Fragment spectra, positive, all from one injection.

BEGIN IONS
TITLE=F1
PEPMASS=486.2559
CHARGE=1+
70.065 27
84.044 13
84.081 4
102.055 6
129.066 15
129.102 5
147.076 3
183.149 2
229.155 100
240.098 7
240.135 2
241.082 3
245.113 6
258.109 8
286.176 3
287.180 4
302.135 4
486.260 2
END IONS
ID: Likely formula C21H35N5O8 ([M+H]+, ion C21H36N5O8+). (p = 0.94). Retention 156 s.
Ranked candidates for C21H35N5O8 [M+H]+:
CCC(C)C(NC(=O)C1CCCN1C(=O)C(CCC(N)=O)NC(=O)C(N)CCC(=O)O)C(=O)O (in silico), p=5%
CC(C)CC(NC(=O)C1CCCN1C(=O)C(CCC(N)=O)NC(=O)C(N)CCC(=O)O)C(=O)O (in silico), p=5%
none of these, p=90%
Peak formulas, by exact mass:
486.260 C21H36N5O8+ (precursor)
258.109 C10H16N3O5+
245.113 C10H17N2O5+
240.098 C10H14N3O4+
229.155 C11H21N2O3+
129.102 C6H13N2O+
129.066 C5H9N2O2+
102.055 C4H8NO2+
84.044 C4H6NO+
70.065 C4H8N+

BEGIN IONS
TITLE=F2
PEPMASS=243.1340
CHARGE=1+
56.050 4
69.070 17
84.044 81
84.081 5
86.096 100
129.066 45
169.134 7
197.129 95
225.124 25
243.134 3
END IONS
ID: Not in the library, but it fragments like Pyroglutamylvaline (CC(C)C(NC(=O)C1CCC(=O)N1)C(=O)O) offset by +14.0157 = +CH2. Formula C11H18N2O4, [M+H]+. The link is tentative. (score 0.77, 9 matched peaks). Retention 154 s.
Peak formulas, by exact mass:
243.134 C11H19N2O4+ (precursor)
225.124 C11H17N2O3+
197.129 C10H17N2O2+
169.134 C9H17N2O+
129.066 C5H9N2O2+
86.096 C5H12N+
84.081 C5H10N+
84.044 C4H6NO+
69.070 C5H9+
56.050 C3H6N+

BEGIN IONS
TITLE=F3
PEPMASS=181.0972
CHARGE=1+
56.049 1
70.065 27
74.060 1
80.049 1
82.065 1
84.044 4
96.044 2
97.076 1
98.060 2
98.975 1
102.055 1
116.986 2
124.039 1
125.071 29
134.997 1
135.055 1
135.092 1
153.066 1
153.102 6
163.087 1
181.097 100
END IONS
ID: The ion is C9H13N2O2+. (p = 0.99). Retention 146 s.
Peak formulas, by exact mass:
181.097 C9H13N2O2+ (precursor)
153.102 C8H13N2O+
135.055 C7H7N2O+
125.071 C6H9N2O+
102.055 C4H8NO2+
98.060 C5H8NO+
97.076 C5H9N2+
96.044 C5H6NO+
84.044 C4H6NO+
70.065 C4H8N+
56.049 C3H6N+

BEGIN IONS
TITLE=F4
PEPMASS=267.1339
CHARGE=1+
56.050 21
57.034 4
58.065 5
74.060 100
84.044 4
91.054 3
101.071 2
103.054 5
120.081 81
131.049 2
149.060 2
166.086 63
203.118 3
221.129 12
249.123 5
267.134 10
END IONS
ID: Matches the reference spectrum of H-Thr-Phe-OH. Formula C13H18N2O4, ion [M+H]+, structure CC(O)C(N)C(=O)NC(Cc1ccccc1)C(=O)O. (Organic acids and derivatives > Carboxylic acids and derivatives). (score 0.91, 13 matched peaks). Retention 149 s.
Peak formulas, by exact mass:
267.134 C13H19N2O4+ (precursor)
249.123 C13H17N2O3+
221.129 C12H17N2O2+
203.118 C12H15N2O+
166.086 C9H12NO2+ (piece *NC(Cc1ccccc1)C(=O)O)
149.060 C9H9O2+ (piece *C(Cc1ccccc1)C(=O)O)
131.049 C9H7O+
120.081 C8H10N+ phenylalanine immonium
101.071 C4H9N2O+
91.054 C7H7+ benzyl/tropylium
84.044 C4H6NO+
74.060 C3H8NO+
58.065 C3H8N+
57.034 C3H5O+
56.050 C3H6N+

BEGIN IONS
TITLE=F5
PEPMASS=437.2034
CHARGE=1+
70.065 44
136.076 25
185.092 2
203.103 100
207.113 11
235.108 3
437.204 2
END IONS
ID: Likely formula C20H28N4O7 ([M+H]+, ion C20H29N4O7+). Likely class: Polypeptides. (p = 0.99). Retention 154 s.
Ranked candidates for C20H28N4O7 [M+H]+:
CC(NC(=O)C(N)Cc1ccc(O)cc1)C(=O)N1CCCC1C(=O)NC(CO)C(=O)O (in silico), p=10%
CC(N)C(=O)NC(Cc1ccc(O)cc1)C(=O)N1CCCC1C(=O)NC(CO)C(=O)O (in silico), p=6%
none of these, p=84%
Peak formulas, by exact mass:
437.204 C20H29N4O7+ (precursor)
207.113 C11H15N2O2+
203.103 C8H15N2O4+
136.076 C8H10NO+
70.065 C4H8N+

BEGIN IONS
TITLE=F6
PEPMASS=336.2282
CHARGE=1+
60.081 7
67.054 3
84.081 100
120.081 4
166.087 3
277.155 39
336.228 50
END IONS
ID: Likely formula C18H30N3O3 ([M]+, ion C18H30N3O3+). Likely class: Carboxylic acids and derivatives. (p = 0.93). Retention 136 s.
Ranked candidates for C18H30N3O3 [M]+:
C[N+](C)(C)CCCCC(N)C(=O)NC(Cc1ccccc1)C(=O)O (in silico), p=21%
none of these, p=79%
Peak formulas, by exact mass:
336.228 C18H30N3O3+ (precursor)
277.155 C15H21N2O3+
120.081 C8H10N+
84.081 C5H10N+
60.081 C3H10N+

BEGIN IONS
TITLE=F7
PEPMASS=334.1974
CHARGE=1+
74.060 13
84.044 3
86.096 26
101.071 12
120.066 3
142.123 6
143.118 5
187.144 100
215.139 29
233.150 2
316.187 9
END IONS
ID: Likely formula C14H27N3O6 ([M+H]+, ion C14H28N3O6+). Likely class: Polypeptides. (p = 1.00). Retention 142 s.
Ranked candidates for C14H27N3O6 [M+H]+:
Thr-Leu-Thr, CC(C)CC(NC(=O)C(N)C(C)O)C(=O)NC(C(=O)O)C(C)O, p=19%
Thr-Ile-Thr, CCC(C)C(NC(=O)C(N)C(C)O)C(=O)NC(C(=O)O)C(C)O, p=11%
none of these, p=70%
Peak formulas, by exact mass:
316.187 C14H26N3O5+
215.139 C10H19N2O3+
187.144 C9H19N2O2+
143.118 C7H15N2O+
142.123 C8H16NO+
101.071 C4H9N2O+
86.096 C5H12N+
74.060 C3H8NO+

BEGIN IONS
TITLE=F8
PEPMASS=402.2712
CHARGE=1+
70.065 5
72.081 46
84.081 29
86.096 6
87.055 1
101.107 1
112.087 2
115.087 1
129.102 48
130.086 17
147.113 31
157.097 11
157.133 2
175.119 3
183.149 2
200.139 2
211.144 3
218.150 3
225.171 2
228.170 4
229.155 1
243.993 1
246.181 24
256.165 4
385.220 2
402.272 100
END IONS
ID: Likely formula C18H35N5O5 ([M+H]+, ion C18H36N5O5+). (p = 0.95). Retention 145 s.
Peak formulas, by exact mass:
402.272 C18H36N5O5+ (precursor)
256.165 C12H22N3O3+
246.181 C11H24N3O3+
228.170 C11H22N3O2+
218.150 C9H20N3O3+
211.144 C11H19N2O2+
200.139 C9H18N3O2+
175.119 C6H15N4O2+
157.097 C7H13N2O2+
147.113 C6H15N2O2+
130.086 C6H12NO2+
129.102 C6H13N2O+
112.087 C5H10N3+
86.096 C5H12N+
84.081 C5H10N+
72.081 C4H10N+
70.065 C4H8N+

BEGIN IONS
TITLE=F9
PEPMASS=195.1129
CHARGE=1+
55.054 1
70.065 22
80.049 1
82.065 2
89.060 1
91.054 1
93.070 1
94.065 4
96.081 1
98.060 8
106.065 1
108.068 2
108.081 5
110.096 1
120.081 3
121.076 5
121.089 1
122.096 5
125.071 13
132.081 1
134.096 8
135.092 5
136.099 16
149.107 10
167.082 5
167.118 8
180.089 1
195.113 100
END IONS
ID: The ion is C10H15N2O2+. (p = 0.98). Retention 145 s.
Peak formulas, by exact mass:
195.113 C10H15N2O2+ (precursor)
167.118 C9H15N2O+
167.082 C8H11N2O2+
149.107 C9H13N2+
136.099 C8H12N2+•
135.092 C8H11N2+
134.096 C9H12N+
132.081 C9H10N+
125.071 C6H9N2O+
122.096 C8H12N+
121.076 C7H9N2+
120.081 C8H10N+
110.096 C7H12N+
108.081 C7H10N+
106.065 C7H8N+
98.060 C5H8NO+
96.081 C6H10N+
94.065 C6H8N+
93.070 C7H9+
91.054 C7H7+
82.065 C5H8N+
80.049 C5H6N+
70.065 C4H8N+
55.054 C4H7+

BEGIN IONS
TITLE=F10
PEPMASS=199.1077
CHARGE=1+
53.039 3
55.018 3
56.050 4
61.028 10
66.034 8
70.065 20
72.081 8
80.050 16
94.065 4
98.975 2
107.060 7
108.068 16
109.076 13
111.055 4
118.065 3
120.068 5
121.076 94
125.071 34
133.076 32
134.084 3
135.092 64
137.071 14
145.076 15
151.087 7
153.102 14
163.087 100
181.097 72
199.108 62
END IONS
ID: The ion is C9H15N2O3+. Likely class: Diazines. Possibly formed in the source. (p = 1.00). Retention 135 s.
Peak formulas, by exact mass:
199.108 C9H15N2O3+ (precursor)
181.097 C9H13N2O2+
163.087 C9H11N2O+
153.102 C8H13N2O+
151.087 C8H11N2O+
145.076 C9H9N2+
137.071 C7H9N2O+
135.092 C8H11N2+
133.076 C8H9N2+
125.071 C6H9N2O+
121.076 C7H9N2+
109.076 C6H9N2+
108.068 C6H8N2+•
107.060 C6H7N2+
94.065 C6H8N+
80.050 C5H6N+
72.081 C4H10N+
70.065 C4H8N+
66.034 C4H4N+
61.028 C2H5O2+

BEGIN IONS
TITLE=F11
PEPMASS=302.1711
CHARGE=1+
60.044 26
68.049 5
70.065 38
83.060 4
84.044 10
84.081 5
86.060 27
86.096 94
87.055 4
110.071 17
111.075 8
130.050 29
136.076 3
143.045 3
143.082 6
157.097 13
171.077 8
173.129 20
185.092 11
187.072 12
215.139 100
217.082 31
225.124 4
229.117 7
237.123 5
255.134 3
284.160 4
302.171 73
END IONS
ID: The ion is C13H24N3O5+. (p = 0.97). Retention 133 s.
Peak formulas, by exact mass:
302.171 C13H24N3O5+ (precursor)
237.123 C12H17N2O3+
225.124 C11H17N2O3+
217.082 C8H13N2O5+
215.139 C10H19N2O3+
187.072 C7H11N2O4+
185.092 C8H13N2O3+
173.129 C8H17N2O2+
171.077 C7H11N2O3+
157.097 C7H13N2O2+
143.082 C6H11N2O2+
130.050 C5H8NO3+
110.071 C5H8N3+
86.096 C5H12N+
86.060 C4H8NO+
84.081 C5H10N+
84.044 C4H6NO+
70.065 C4H8N+
68.049 C4H6N+
60.044 C2H6NO+

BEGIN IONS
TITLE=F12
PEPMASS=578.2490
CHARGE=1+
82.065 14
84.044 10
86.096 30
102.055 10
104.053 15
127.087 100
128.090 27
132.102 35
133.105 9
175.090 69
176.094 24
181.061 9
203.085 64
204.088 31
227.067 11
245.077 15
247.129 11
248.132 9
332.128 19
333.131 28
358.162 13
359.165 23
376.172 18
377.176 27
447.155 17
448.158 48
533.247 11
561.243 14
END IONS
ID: Likely formula C23H39N5O10S ([M+H]+, ion C23H40N5O10S+). Likely class: Carboxylic acids and derivatives. (p = 0.99). Retention 135 s.
Peak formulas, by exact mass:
358.162 C17H26O8+•
332.128 C13H22N3O5S+
247.129 C10H19N2O5+
245.077 C9H13N2O6+
227.067 C9H11N2O5+
181.061 C8H9N2O3+
175.090 C7H15N2OS+
132.102 C6H14NO2+
127.087 C6H11N2O+
104.053 C4H10NS+
102.055 C4H8NO2+
86.096 C5H12N+
84.044 C4H6NO+
82.065 C5H8N+

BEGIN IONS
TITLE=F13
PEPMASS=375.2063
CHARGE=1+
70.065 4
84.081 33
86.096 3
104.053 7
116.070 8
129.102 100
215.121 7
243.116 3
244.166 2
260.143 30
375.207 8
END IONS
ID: Likely formula C16H30N4O4S ([M+H]+, ion C16H31N4O4S+). Likely class: Carboxylic acids and derivatives. (p = 1.00). Retention 157 s.
Ranked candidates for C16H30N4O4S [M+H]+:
Met-Lys-Pro, CSCCC(N)C(=O)NC(CCCCN)C(=O)N1CCCC1C(=O)O, p=47%
Lys-Met-Pro, CSCCC(NC(=O)C(N)CCCCN)C(=O)N1CCCC1C(=O)O, p=4%
none of these, p=49%
Peak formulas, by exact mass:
375.207 C16H31N4O4S+ (precursor)
260.143 C11H22N3O2S+
215.121 C10H19N2OS+
129.102 C6H13N2O+
116.070 C5H10NO2+
104.053 C4H10NS+
84.081 C5H10N+
70.065 C4H8N+

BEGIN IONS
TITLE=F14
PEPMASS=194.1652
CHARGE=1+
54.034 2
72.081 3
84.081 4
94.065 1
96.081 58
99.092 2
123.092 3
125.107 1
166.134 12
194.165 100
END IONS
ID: The ion is C11H20N3+. (p = 0.98). Retention 158 s.
Peak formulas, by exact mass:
194.165 C11H20N3+ (precursor)
166.134 C9H16N3+
123.092 C7H11N2+
96.081 C6H10N+
84.081 C5H10N+
72.081 C4H10N+

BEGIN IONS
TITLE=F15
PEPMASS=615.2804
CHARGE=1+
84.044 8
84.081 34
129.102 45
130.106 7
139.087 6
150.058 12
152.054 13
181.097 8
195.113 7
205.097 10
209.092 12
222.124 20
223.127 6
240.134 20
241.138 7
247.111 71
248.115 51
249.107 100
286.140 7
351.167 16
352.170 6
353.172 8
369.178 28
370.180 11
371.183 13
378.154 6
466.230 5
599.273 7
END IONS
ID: Likely formula C26H42N6O9S ([M+H]+, ion C26H43N6O9S+). Likely class: Polypeptides. (p = 0.90). Retention 137 s.
Ranked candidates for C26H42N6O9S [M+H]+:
CSCCC(NC(=O)C1CCCN1C(=O)C(CCC(=O)O)NC(=O)C(CCCCN)NC(=O)C1CCC(=O)N1)C(=O)O (in silico), p=20%
none of these, p=80%
Peak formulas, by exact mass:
286.140 C12H20N3O5+
249.107 C9H17N2O6+
248.115 C11H14N5O2+
240.134 C11H18N3O3+
222.124 C11H16N3O2+
209.092 C10H13N2O3+
205.097 C11H13N2O2+
195.113 C10H15N2O2+
181.097 C9H13N2O2+
150.058 C5H12NO2S+
139.087 C7H11N2O+
129.102 C6H13N2O+
84.081 C5H10N+
84.044 C4H6NO+

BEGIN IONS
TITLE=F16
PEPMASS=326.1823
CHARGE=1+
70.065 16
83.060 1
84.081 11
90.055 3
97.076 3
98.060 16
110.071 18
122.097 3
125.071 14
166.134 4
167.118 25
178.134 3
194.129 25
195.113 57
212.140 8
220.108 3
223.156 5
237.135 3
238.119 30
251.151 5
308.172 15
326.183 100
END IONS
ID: Likely formula C14H23N5O4 ([M+H]+, ion C14H24N5O4+). Likely class: Carboxylic acids and derivatives. (p = 0.84). Retention 155 s.
Peak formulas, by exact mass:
326.183 C14H24N5O4+ (precursor)
308.172 C14H22N5O3+
251.151 C12H19N4O2+
238.119 C11H16N3O3+
237.135 C11H17N4O2+
223.156 C11H19N4O+
220.108 C11H14N3O2+
212.140 C10H18N3O2+
195.113 C10H15N2O2+
194.129 C10H16N3O+
178.134 C10H16N3+
167.118 C9H15N2O+
166.134 C9H16N3+
125.071 C6H9N2O+
122.097 C8H12N+
110.071 C5H8N3+
98.060 C5H8NO+
97.076 C5H9N2+
90.055 C3H8NO2+
84.081 C5H10N+
70.065 C4H8N+

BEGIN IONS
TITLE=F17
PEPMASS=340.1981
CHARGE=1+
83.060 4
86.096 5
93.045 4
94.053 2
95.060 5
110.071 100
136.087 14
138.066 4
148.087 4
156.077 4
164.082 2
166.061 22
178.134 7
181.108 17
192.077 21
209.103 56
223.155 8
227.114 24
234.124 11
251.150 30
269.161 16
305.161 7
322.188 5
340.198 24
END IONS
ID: Likely formula C15H25N5O4 ([M+H]+, ion C15H26N5O4+). Likely class: Polypeptides. (p = 0.96). Retention 148 s.
Ranked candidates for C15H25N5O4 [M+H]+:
CCC(C)C(NC(=O)C(Cc1cnc[nH]1)NC(=O)C(C)N)C(=O)O, p=14%
CC(C)CC(NC(=O)C(Cc1cnc[nH]1)NC(=O)C(C)N)C(=O)O, p=13%
none of these, p=73%
Peak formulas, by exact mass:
340.198 C15H26N5O4+ (precursor)
322.188 C15H24N5O3+
305.161 C15H21N4O3+
269.161 C12H21N4O3+
251.150 C12H19N4O2+
234.124 C12H16N3O2+
227.114 C9H15N4O3+
223.155 C11H19N4O+
209.103 C9H13N4O2+
192.077 C9H10N3O2+
181.108 C8H13N4O+
178.134 C10H16N3+
166.061 C7H8N3O2+
156.077 C6H10N3O2+
138.066 C6H8N3O+
136.087 C7H10N3+
110.071 C5H8N3+
95.060 C5H7N2+
93.045 C5H5N2+
86.096 C5H12N+
83.060 C4H7N2+

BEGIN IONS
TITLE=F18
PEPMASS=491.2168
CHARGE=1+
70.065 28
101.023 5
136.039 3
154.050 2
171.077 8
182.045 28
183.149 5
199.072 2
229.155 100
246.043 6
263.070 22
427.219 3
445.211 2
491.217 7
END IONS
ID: The ion is C20H35N4O8S+. Likely class: Polypeptides. (p = 1.00). Retention 150 s.
Peak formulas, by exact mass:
491.217 C20H35N4O8S+ (precursor)
246.043 C9H12NO5S+
229.155 C11H21N2O3+
183.149 C10H19N2O+
182.045 C8H8NO4+
171.077 C7H11N2O3+
101.023 C4H5O3+
70.065 C4H8N+

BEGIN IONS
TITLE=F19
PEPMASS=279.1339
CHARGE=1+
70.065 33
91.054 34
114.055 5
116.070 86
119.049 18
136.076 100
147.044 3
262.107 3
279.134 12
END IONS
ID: Neutral formula C14H18N2O4 ([M+H]+); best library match tyrosyl-proline, SMILES NC(Cc1ccc(O)cc1)C(=O)N1CCCC1C(=O)O. (Organic acids and derivatives > Carboxylic acids and derivatives). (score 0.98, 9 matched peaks). Retention 158 s.
Peak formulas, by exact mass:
279.134 C14H19N2O4+ (precursor)
262.107 C14H16NO4+
147.044 C9H7O2+
136.076 C8H10NO+ tyrosine immonium
119.049 C8H7O+
116.070 C5H10NO2+ (piece *N1CCCC1C(=O)O)
114.055 C5H8NO2+ (piece *N1CCCC1C(=O)O)
91.054 C7H7+ benzyl/tropylium
70.065 C4H8N+ pyrrolinium (proline/pyrrolidine immonium)

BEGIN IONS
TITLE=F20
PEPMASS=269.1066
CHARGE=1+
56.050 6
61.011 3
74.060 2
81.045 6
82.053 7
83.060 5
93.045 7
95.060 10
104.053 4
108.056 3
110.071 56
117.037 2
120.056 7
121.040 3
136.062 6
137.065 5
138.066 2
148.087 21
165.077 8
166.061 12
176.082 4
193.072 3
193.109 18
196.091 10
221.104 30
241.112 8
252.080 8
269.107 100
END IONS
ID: Likely formula C11H16N4O2S ([M+H]+, ion C11H17N4O2S+). Likely class: Carboxylic acids and derivatives. (p = 0.97). Retention 149 s.
Ranked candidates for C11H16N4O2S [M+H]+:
CSCCC1NC(=O)C(Cc2cnc[nH]2)NC1=O (in silico), p=17%
none of these, p=83%
Peak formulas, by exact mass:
269.107 C11H17N4O2S+ (precursor)
252.080 C11H14N3O2S+
241.112 C10H17N4OS+
221.104 C10H13N4O2+
196.091 C9H14N3S+
193.109 C9H13N4O+
193.072 C8H9N4O2+
176.082 C9H10N3O+
166.061 C7H8N3O2+
165.077 C7H9N4O+
148.087 C8H10N3+
121.040 C6H5N2O+
120.056 C6H6N3+
117.037 C5H9OS+
110.071 C5H8N3+
108.056 C5H6N3+
104.053 C4H10NS+
95.060 C5H7N2+
93.045 C5H5N2+
83.060 C4H7N2+
81.045 C4H5N2+
61.011 C2H5S+
56.050 C3H6N+

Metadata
Source: Bifidobacterium longum
MS platform: Orbitrap Fusion Lumos
Preparation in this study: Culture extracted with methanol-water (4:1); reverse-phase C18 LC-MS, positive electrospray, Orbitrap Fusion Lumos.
This injection: extract: methanol-water (4:1); material: culture; treatment: cholic acid and deoxycholic acid without GR-7; time: 8 hours; method: C18 reverse phase, positive ESI, Orbitrap Fusion Lumos
Project: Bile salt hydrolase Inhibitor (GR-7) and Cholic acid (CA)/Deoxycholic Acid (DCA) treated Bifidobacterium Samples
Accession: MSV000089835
